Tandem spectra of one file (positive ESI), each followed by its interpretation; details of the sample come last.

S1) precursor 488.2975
#1 (98.0212,1) = C2H5NNaO2+
#2 (395.2560,1) = C24H36NaO3+ loss of C2H7NO3
#3 (413.2665,10) = C24H38NaO4+ loss of C2H5NO2
#4 (414.2678,1)
#5 (452.2778,1)
#6 (470.2880,9) = C26H41NNaO5+ loss of H2O
#7 (471.2902,1)
#8 (488.2985,100) = C26H43NNaO6+ (precursor)
Interpretation: Putatively glycocholic acid (C26H43NO6, [M+Na]+): C(=O)(CCC(C)C1CCC2C3C(O)CC4CC(O)CCC4(C)C3CC(O)C12C)NCC(=O)O. (Lipids and lipid-like molecules / Steroids and steroid derivatives). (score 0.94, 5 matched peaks). tR 4.5 min.

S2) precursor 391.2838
#1 (67.0546,5) = C5H7+
#2 (81.0701,19) = C6H9+
#3 (93.0700,12) = C7H9+
#4 (95.0854,14) = C7H11+
#5 (101.0598,5) = C5H9O2+
#6 (105.0699,16) = C8H9+
#7 (107.0854,13) = C8H11+
#8 (109.1012,12) = C8H13+
#9 (119.0860,9) = C9H11+
#10 (121.1013,14) = C9H13+
#11 (131.0857,8) = C10H11+
#12 (133.1012,14) = C10H13+
#13 (135.1168,17) = C10H15+
#14 (145.1012,14) = C11H13+
#15 (147.1171,18) = C11H15+
#16 (149.1328,8) = C11H17+
#17 (157.1014,6) = C12H13+
#18 (159.1170,40) = C12H15+
#19 (161.1326,21) = C12H17+
#20 (171.1170,6) = C13H15+
#21 (173.1326,16) = C13H17+
#22 (175.1479,10) = C13H19+
#23 (177.1276,5) = C12H17O+
#24 (185.1330,9) = C14H17+
#25 (195.1386,6) = C12H19O2+
#26 (199.1485,13) = C15H19+
#27 (213.1644,12) = C16H21+
#28 (215.1798,6) = C16H23+
#29 (227.1794,6) = C17H23+
#30 (241.1961,6) = C18H25+
#31 (319.2417,9) = C24H31+ loss of H8O4
#32 (337.2525,19) = C24H33O+ loss of 3 H2O
#33 (354.2523,5)
#34 (355.2634,100) = C24H35O2+ loss of 2 H2O
#35 (356.2681,12)
#36 (373.2734,19) = C24H37O3+ loss of H2O
Interpretation: C24H39O4+; most likely C24H38O4 as [M+H]+. No structure assigned. Class: Steroids and steroid derivatives. tR 4.5 min.
Candidates for C24H38O4 [M+H]+, with the chance of each: CC(CCC(=O)O)C1CCC2C3CC(=O)C4CC(O)CCC4(C)C3CCC12C, p=0.09; 3beta,7beta-Dihydroxychol-5-en-24-oic Acid, CC(CCC(=O)O)C1CCC2C3C(O)C=C4CC(O)CCC4(C)C3CCC12C, p=0.05; not listed, p=0.86

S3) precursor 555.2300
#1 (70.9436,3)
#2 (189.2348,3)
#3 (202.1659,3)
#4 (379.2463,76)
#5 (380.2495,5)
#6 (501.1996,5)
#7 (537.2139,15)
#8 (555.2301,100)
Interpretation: Not annotated. tR 4.5 min.

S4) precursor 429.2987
#1 (55.0547,24) = C4H7+
#2 (81.0701,13) = C6H9+
#3 (83.0492,11) = C5H7O+
#4 (93.0699,8) = C7H9+
#5 (95.0855,10) = C7H11+
#6 (101.0598,100) = C5H9O2+
#7 (105.0699,11) = C8H9+
#8 (107.0856,9) = C8H11+
#9 (109.1012,13) = C8H13+
#10 (119.0860,7) = C9H11+
#11 (121.1015,12) = C9H13+
#12 (123.1169,7) = C9H15+
#13 (129.0546,37) = C6H9O3+
#14 (131.0856,8) = C10H11+
#15 (133.1012,10) = C10H13+
#16 (135.1167,12) = C10H15+
#17 (145.1012,14) = C11H13+
#18 (147.1167,14) = C11H15+
#19 (157.1013,10) = C12H13+
#20 (159.1169,15) = C12H15+
#21 (161.1324,15) = C12H17+
#22 (171.1172,7) = C13H15+
#23 (173.1324,11) = C13H17+
#24 (175.1483,7) = C13H19+
#25 (199.1487,7) = C15H19+
#26 (201.1642,8) = C15H21+
#27 (213.1641,7) = C16H21+
#28 (241.1951,8) = C18H25+
#29 (253.1953,42) = C19H25+
#30 (269.1892,8) = C19H25O+
#31 (271.2058,31) = C19H27O+
#32 (283.2417,36) = C21H31+
#33 (301.2524,19) = C21H33O+
#34 (393.2781,20) = C27H37O2+ loss of 2 H2O
#35 (411.2883,29) = C27H39O3+ loss of H2O
#36 (429.3029,24) = C27H41O4+ (precursor)
Interpretation: The ion is C27H41O4+. tR 4.6 min.

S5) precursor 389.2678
#1 (81.0700,11) = C6H9+
#2 (93.0699,14) = C7H9+
#3 (95.0855,23) = C7H11+
#4 (105.0699,11) = C8H9+
#5 (107.0855,13) = C8H11+
#6 (109.1013,10) = C8H13+
#7 (119.0855,10) = C9H11+
#8 (121.1012,10) = C9H13+
#9 (133.1012,11) = C10H13+
#10 (143.0856,11) = C11H11+
#11 (145.1012,16) = C11H13+
#12 (157.1013,20) = C12H13+
#13 (159.1170,13) = C12H15+
#14 (175.1121,12) = C12H15O+
#15 (183.1168,11) = C14H15+
#16 (185.1326,11) = C14H17+
#17 (197.1325,16) = C15H17+
#18 (199.1481,15) = C15H19+
#19 (209.1327,22) = C16H17+
#20 (211.1483,13) = C16H19+
#21 (225.1281,11)
#22 (225.1637,15) = C17H21+
#23 (227.1433,23) = C16H19O+
#24 (229.1591,10) = C16H21O+
#25 (235.1483,27)
#26 (245.1534,25) = C16H21O2+
#27 (253.1588,24)
#28 (271.1691,23) = C18H23O2+
#29 (311.2010,10) = C21H27O2+ loss of C3H10O2
#30 (317.2263,36) = C24H29+ loss of H8O4
#31 (335.2368,89) = C24H31O+ loss of 3 H2O
#32 (336.2401,10)
#33 (353.2478,100) = C24H33O2+ loss of 2 H2O
#34 (354.2507,12)
#35 (371.2582,35) = C24H35O3+ loss of H2O
#36 (389.2690,18) = C24H37O4+ (precursor)
Interpretation: The ion is C24H37O4+. Class: Steroids and steroid derivatives. tR 4.6 min.

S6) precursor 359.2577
#1 (81.0701,4)
#2 (93.0699,4)
#3 (95.0855,6)
#4 (105.0699,5) = C8H9+
#5 (107.0855,8) = C8H11+
#6 (109.1012,3)
#7 (119.0856,7) = C9H11+
#8 (121.1011,4) = C9H13+
#9 (133.1012,5) = C10H13+
#10 (135.1167,3) = C10H15+
#11 (145.1012,5) = C11H13+
#12 (147.1168,5) = C11H15+
#13 (157.1013,4) = C12H13+
#14 (159.1168,9) = C12H15+
#15 (161.1326,4) = C12H17+
#16 (171.1168,11) = C13H15+
#17 (173.1326,6) = C13H17+
#18 (185.1326,6) = C14H17+
#19 (187.1482,4) = C14H19+
#20 (197.1324,3) = C15H17+
#21 (199.1482,12) = C15H19+
#22 (213.1280,6) = C15H17O+
#23 (213.1636,10) = C16H21+
#24 (227.1796,5) = C17H23+
#25 (231.1380,6) = C15H19O2+
#26 (233.1539,4) = C15H21O2+
#27 (247.1691,5) = C16H23O2+
#28 (259.1691,3) = C17H23O2+
#29 (279.2104,4) = C21H27+ loss of C2H8O3
#30 (281.2260,11) = C21H29+ loss of C2H6O3
#31 (305.2259,5) = C23H29+ loss of 3 H2O
#32 (323.2368,11) = C23H31O+ loss of 2 H2O
#33 (341.2478,100) = C23H33O2+ loss of H2O
#34 (342.2511,10)
#35 (359.2583,15) = C23H35O3+ (precursor)
Interpretation: C23H38O5, [M+H-2H2O]+, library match (level 2). SMILES C1C(O)CCC2(C)C1CC(O)C1C2CC(O)C2(C)C(C(C)CC(=O)O)CCC12. tR 4.6 min.

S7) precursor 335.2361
#1 (81.0700,5) = C6H9+
#2 (85.0649,9) = C5H9O+
#3 (93.0699,7) = C7H9+
#4 (95.0855,10) = C7H11+
#5 (107.0856,5) = C8H11+
#6 (119.0855,7) = C9H11+
#7 (155.0856,5) = C12H11+
#8 (157.1013,8) = C12H13+
#9 (159.1169,5) = C12H15+
#10 (169.1012,7) = C13H13+
#11 (171.1168,5) = C13H15+
#12 (183.1168,9) = C14H15+
#13 (197.1326,6) = C15H17+
#14 (199.1481,8) = C15H19+
#15 (209.1325,85) = C16H17+
#16 (210.1360,5)
#17 (211.1480,10) = C16H19+
#18 (223.1483,11) = C17H19+
#19 (225.1637,8) = C17H21+
#20 (227.1431,48) = C16H19O+
#21 (235.1481,21) = C18H19+
#22 (237.1634,5) = C18H21+ loss of C6H10O
#23 (241.1587,5) = C17H21O+ loss of C7H10
#24 (249.1637,6) = C19H21+ loss of C5H10O
#25 (253.1586,22) = C18H21O+ loss of C6H10
#26 (261.1635,9) = C20H21+ loss of C4H10O
#27 (263.1791,6) = C20H23+ loss of C4H8O
#28 (267.1742,5) = C19H23O+ loss of C5H8
#29 (275.1795,7) = C21H23+ loss of C3H8O
#30 (279.1742,7) = C20H23O+ loss of C4H8
#31 (291.2105,9) = C22H27+ loss of C2H4O
#32 (293.1895,4) = C21H25O+ loss of C3H6
#33 (293.2261,6) = C22H29+ loss of C2H2O
#34 (317.2263,61) = C24H29+ loss of H2O
#35 (318.2298,5)
#36 (335.2368,100) = C24H31O+ (precursor)
Interpretation: Tentative composition C24H31O+. tR 4.6 min.

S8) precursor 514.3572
#1 (59.0496,94) = C3H7O+
#2 (103.0754,19) = C5H11O2+
#3 (117.0910,9) = C6H13O2+
#4 (131.0704,100) = C6H11O3+
#5 (132.0735,3)
#6 (165.0912,20) = C10H13O2+
#7 (175.1328,3)
#8 (189.1128,4) = C9H17O4+
Interpretation: C24H52NO10+; most likely C24H48O10 as [M+NH4]+. No structure assigned. tR 4.6 min.
Candidates for C24H48O10 [M+NH4]+, with the chance of each: CC(O)COC(C)COC(C)COC(C)COC(C)COC(C)COC(C)COC(C)C(=O)O (in silico), p=0.16; CC(O)COC(C)COC(C)COC(C)C(=O)OC(C)COC(C)COC(C)COC(C)CO, p=0.08; CC(O)COC(C)COC(C)COC(C)COC(C)COC(C)COC(C)COCCC(=O)O, p=0.04; not listed, p=0.72

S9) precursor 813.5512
#1 (95.0856,4) = C7H11+
#2 (143.0858,4) = C11H11+
#3 (145.1013,5) = C11H13+
#4 (157.1012,4) = C12H13+
#5 (183.1169,4) = C14H15+
#6 (197.1329,4)
#7 (199.1481,4) = C15H19+
#8 (209.1326,7) = C16H17+
#9 (225.1639,5) = C17H21+
#10 (227.1432,10) = C16H19O+
#11 (235.1482,16) = C18H19+
#12 (243.1380,3)
#13 (245.1536,14) = C16H21O2+
#14 (253.1588,17) = C18H21O+
#15 (271.1691,32) = C18H23O2+
#16 (285.1846,6) = C19H25O2+
#17 (297.1841,7) = C20H25O2+
#18 (311.2003,4)
#19 (317.2264,21) = C24H29+
#20 (335.2369,50) = C24H31O+
#21 (336.2408,6)
#22 (353.2477,100) = C24H33O2+
#23 (354.2517,12)
#24 (371.2583,39) = C24H35O3+
#25 (372.2617,5)
#26 (389.2690,22) = C24H37O4+
Interpretation: The ion is C48H77O10+. tR 4.6 min.
Candidates for C24H38O5 [2M+H]+, with the chance of each: 3-alpha-7-beta-12-keto, CC(CCC(=O)O)C1CCC2C3C(O)CC4CC(O)CCC4(C)C3CC(=O)C12C, p=0.30; not listed, p=0.70

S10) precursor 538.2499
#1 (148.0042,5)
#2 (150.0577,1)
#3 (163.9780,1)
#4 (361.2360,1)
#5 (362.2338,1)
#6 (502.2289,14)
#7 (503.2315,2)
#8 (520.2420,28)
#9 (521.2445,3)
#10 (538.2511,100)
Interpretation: No annotation. tR 4.6 min.

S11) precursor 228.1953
#1 (55.0547,20) = C4H7+
#2 (67.0546,32) = C5H7+
#3 (69.0702,26) = C5H9+
#4 (79.0547,5) = C6H7+
#5 (81.0701,51) = C6H9+
#6 (83.0856,43) = C6H11+
#7 (85.0650,7) = C5H9O+
#8 (91.0546,5) = C7H7+
#9 (93.0698,15) = C7H9+
#10 (95.0856,100) = C7H11+
#11 (97.0653,7) = C6H9O+
#12 (97.1013,26) = C7H13+
#13 (105.0702,9) = C8H9+
#14 (107.0858,8) = C8H11+
#15 (109.1012,64) = C8H13+
#16 (111.0805,9) = C7H11O+
#17 (119.0855,19) = C9H11+
#18 (121.1015,5) = C9H13+
#19 (123.0809,5) = C8H11O+
#20 (123.1174,5) = C9H15+
#21 (133.1012,21) = C10H13+ loss of C3H13NO2
#22 (135.1171,5) = C10H15+ loss of C3H11NO2
#23 (137.0967,8)
#24 (147.1169,11) = C11H15+ loss of C2H11NO2
#25 (151.1488,8) = C11H19+ loss of C2H7NO2
#26 (157.1017,7)
#27 (159.1174,8)
#28 (169.1018,5)
#29 (171.1176,7)
#30 (175.1483,45) = C13H19+ loss of 2 H2O + NH3
#31 (185.1328,6)
#32 (193.1586,17) = C13H21O+ loss of H2O + NH3
#33 (210.1853,31) = C13H24NO+ loss of H2O
#34 (211.1496,3)
#35 (228.1965,13) = C13H26NO2+ (precursor)
Interpretation: The ion is C13H26NO2+. tR 4.7 min.

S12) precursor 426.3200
#1 (81.0700,9) = C6H9+
#2 (90.0550,5)
#3 (93.0701,4)
#4 (95.0858,12) = C7H11+
#5 (101.0597,4)
#6 (105.0700,5) = C8H9+
#7 (107.0855,9) = C8H11+
#8 (109.1012,4) = C8H13+
#9 (119.0856,4)
#10 (121.1014,5) = C9H13+
#11 (131.0853,4) = C10H11+
#12 (133.1013,5) = C10H13+
#13 (135.1169,4) = C10H15+
#14 (143.0856,5) = C11H11+
#15 (145.1013,15) = C11H13+
#16 (147.1169,10) = C11H15+
#17 (149.0957,6) = C10H13O+
#18 (151.0755,9) = C9H11O2+
#19 (157.1009,3)
#20 (159.1171,12) = C12H15+
#21 (161.1330,5) = C12H17+
#22 (165.0910,12) = C10H13O2+
#23 (185.1322,5) = C14H17+
#24 (189.1275,4) = C13H17O+
#25 (199.1481,5) = C15H19+
#26 (201.1640,4)
#27 (209.1326,4)
#28 (213.1642,12) = C16H21+
#29 (215.1799,3)
#30 (247.1686,3)
#31 (253.1955,4)
#32 (319.2408,11)
#33 (337.2527,16) = C24H33O+ loss of H11NO4
#34 (355.2635,100) = C24H35O2+ loss of H9NO3
#35 (356.2669,5)
#36 (373.2744,28) = C24H37O3+ loss of 2 H2O + NH3
Interpretation: The ion is C24H44NO5+. Class: Steroids and steroid derivatives. tR 4.7 min.

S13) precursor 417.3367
#1 (67.0545,14) = C5H7+
#2 (81.0700,28) = C6H9+
#3 (91.0542,7) = C7H7+
#4 (93.0701,18) = C7H9+
#5 (95.0856,24) = C7H11+
#6 (105.0698,8) = C8H9+
#7 (107.0857,26) = C8H11+
#8 (109.1014,45) = C8H13+
#9 (119.0856,23) = C9H11+
#10 (121.1012,21) = C9H13+
#11 (123.1168,9) = C9H15+
#12 (133.1014,27) = C10H13+
#13 (135.1170,9) = C10H15+
#14 (145.1017,34) = C11H13+
#15 (147.1170,20) = C11H15+
#16 (149.1321,8) = C11H17+
#17 (157.1014,15) = C12H13+
#18 (159.1167,32) = C12H15+
#19 (161.1325,14) = C12H17+
#20 (173.1327,26) = C13H17+
#21 (175.1484,7) = C13H19+
#22 (185.1323,7) = C14H17+
#23 (187.1476,15) = C14H19+
#24 (199.1482,20) = C15H19+
#25 (201.1638,13) = C15H21+
#26 (213.1644,24) = C16H21+
#27 (227.1798,17) = C17H23+
#28 (241.1955,7) = C18H25+
#29 (253.1952,20)
#30 (255.2103,17) = C19H27+
#31 (363.3043,13) = C27H39+ loss of 3 H2O
#32 (381.3156,100) = C27H41O+ loss of 2 H2O
#33 (382.3188,8)
#34 (399.3261,78) = C27H43O2+ loss of H2O
#35 (400.3293,16)
#36 (417.3365,29) = C27H45O3+ (precursor)
Interpretation: The ion is C27H45O3+. Class: Steroids and steroid derivatives. tR 4.8 min.

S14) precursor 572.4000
#1 (57.0340,3)
#2 (59.0496,100) = C3H7O+
#3 (103.0756,14) = C5H11O2+
#4 (115.0759,3)
#5 (117.0912,16) = C6H13O2+
#6 (131.0704,95) = C6H11O3+
#7 (175.1329,4)
Interpretation: C27H58NO11+; most likely C27H54O11 as [M+NH4]+. No structure assigned. tR 4.8 min.
Candidates for C27H54O11 [M+NH4]+, with the chance of each: CC(O)COC(C)COC(C)COC(C)COC(C)COC(C)COC(C)COC(C)COC(C)C(=O)O (in silico), p=0.10; CC(O)COC(C)COC(C)COC(C)C(=O)OC(C)COC(C)COC(C)COC(C)COC(C)CO, p=0.08; CC(O)COC(C)COC(C)COC(C)COC(C)COC(C)COC(C)COC(C)COCCC(=O)O, p=0.07; not listed, p=0.75

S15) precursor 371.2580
#1 (93.0700,5) = C7H9+
#2 (95.0855,6) = C7H11+
#3 (101.0596,5) = C5H9O2+
#4 (105.0697,4) = C8H9+
#5 (107.0854,6) = C8H11+
#6 (109.1012,4) = C8H13+
#7 (119.0857,7) = C9H11+
#8 (123.0808,4) = C8H11O+
#9 (131.0856,4) = C10H11+
#10 (133.1010,4) = C10H13+
#11 (145.1013,7) = C11H13+
#12 (147.1174,6) = C11H15+
#13 (157.1016,8) = C12H13+
#14 (159.1170,12) = C12H15+
#15 (169.1010,4) = C13H13+
#16 (171.1167,5) = C13H15+
#17 (173.1329,4) = C13H17+
#18 (175.1117,3) = C12H15O+
#19 (183.1163,3) = C14H15+
#20 (185.1330,6) = C14H17+
#21 (197.1324,7) = C15H17+
#22 (199.1477,4) = C15H19+
#23 (211.1488,8) = C16H19+
#24 (225.1634,3) = C17H21+
#25 (227.1430,5) = C16H19O+
#26 (229.1589,4) = C16H21O+
#27 (239.1805,3) = C18H23+
#28 (241.1583,4) = C17H21O+
#29 (245.1534,3) = C16H21O2+
#30 (252.1872,5) = C19H24+•
#31 (253.1945,4) = C19H25+
#32 (259.1682,5)
#33 (335.2369,15) = C24H31O+ loss of 2 H2O
#34 (353.2479,43) = C24H33O2+ loss of H2O
#35 (354.2507,4)
#36 (371.2584,100) = C24H35O3+ (precursor)
Interpretation: The ion is C24H35O3+. Class: Steroids and steroid derivatives. tR 4.9 min.

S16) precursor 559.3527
#1 (132.9407,5)
#2 (146.0602,10) = C9H8NO+
#3 (159.0916,31) = C10H11N2+
#4 (188.0710,100) = C11H10NO2+
#5 (190.8060,6)
#6 (205.0969,39) = C11H13N2O2+
#7 (219.2271,5)
#8 (274.0047,6)
#9 (319.2419,8) = C24H31+
#10 (337.2520,10) = C24H33O+
Interpretation: Precursor ion composition C35H47N2O4+; no structure assigned. tR 4.9 min.

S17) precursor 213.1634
#1 (55.0547,1) = C4H7+
#2 (67.0547,1) = C5H7+
#3 (69.0702,2) = C5H9+
#4 (79.0544,2) = C6H7+
#5 (81.0701,3) = C6H9+
#6 (83.0858,1) = C6H11+
#7 (91.0542,3) = C7H7+
#8 (93.0699,6) = C7H9+
#9 (95.0856,6) = C7H11+
#10 (105.0700,9) = C8H9+
#11 (107.0856,5) = C8H11+
#12 (109.1014,3) = C8H13+
#13 (117.0701,1) = C9H9+ loss of C7H12
#14 (119.0856,12) = C9H11+ loss of C7H10
#15 (121.1014,2) = C9H13+ loss of C7H8
#16 (129.0700,2) = C10H9+ loss of C6H12
#17 (131.0857,5) = C10H11+ loss of C6H10
#18 (133.1013,6) = C10H13+ loss of C6H8
#19 (142.0777,1)
#20 (143.0857,9) = C11H11+ loss of C5H10
#21 (145.1013,7) = C11H13+ loss of C5H8
#22 (147.1169,1) = C11H15+ loss of C5H6
#23 (156.0935,1)
#24 (157.1014,20) = C12H13+ loss of C4H8
#25 (158.1080,1)
#26 (159.1169,3) = C12H15+ loss of C4H6
#27 (169.1010,1) = C13H13+ loss of C3H8
#28 (170.1062,1)
#29 (171.1170,17) = C13H15+ loss of C3H6
#30 (172.1209,1)
#31 (183.1172,1) = C14H15+ loss of C2H6
#32 (184.1244,2)
#33 (185.1326,5) = C14H17+ loss of C2H4
#34 (197.1300,1)
#35 (198.1402,2) = C15H18+•
#36 (213.1640,100) = C16H21+ (precursor)
Interpretation: The ion is C16H21+. tR 4.9 min.

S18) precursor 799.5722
#1 (107.0857,3)
#2 (145.1014,4) = C11H13+
#3 (159.1170,5) = C12H15+
#4 (199.1481,4) = C15H19+
#5 (213.1642,8) = C16H21+
#6 (227.1439,4)
#7 (227.1794,3)
#8 (241.1952,3)
#9 (245.1537,6) = C16H21O2+
#10 (319.2423,5) = C24H31+
#11 (337.2526,7) = C24H33O+
#12 (355.2637,100) = C24H35O2+
#13 (356.2669,10)
#14 (373.2742,27) = C24H37O3+
Interpretation: The ion is C48H79O9+. Another ion of the same compound would help confirm this. tR 4.9 min.

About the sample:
Organism or sample type: Mus musculus
Acquired on: Q Exactive
Study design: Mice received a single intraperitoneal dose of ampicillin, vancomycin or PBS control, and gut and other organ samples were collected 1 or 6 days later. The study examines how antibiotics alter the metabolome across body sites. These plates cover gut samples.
Sample: material: gallbladder; extract: methanol-water (1:1); method: reverse phase C18, positive ESI, Q Exactive
Project: ABX 3D Mouse Plates 1-16
Tags: 3DMouse
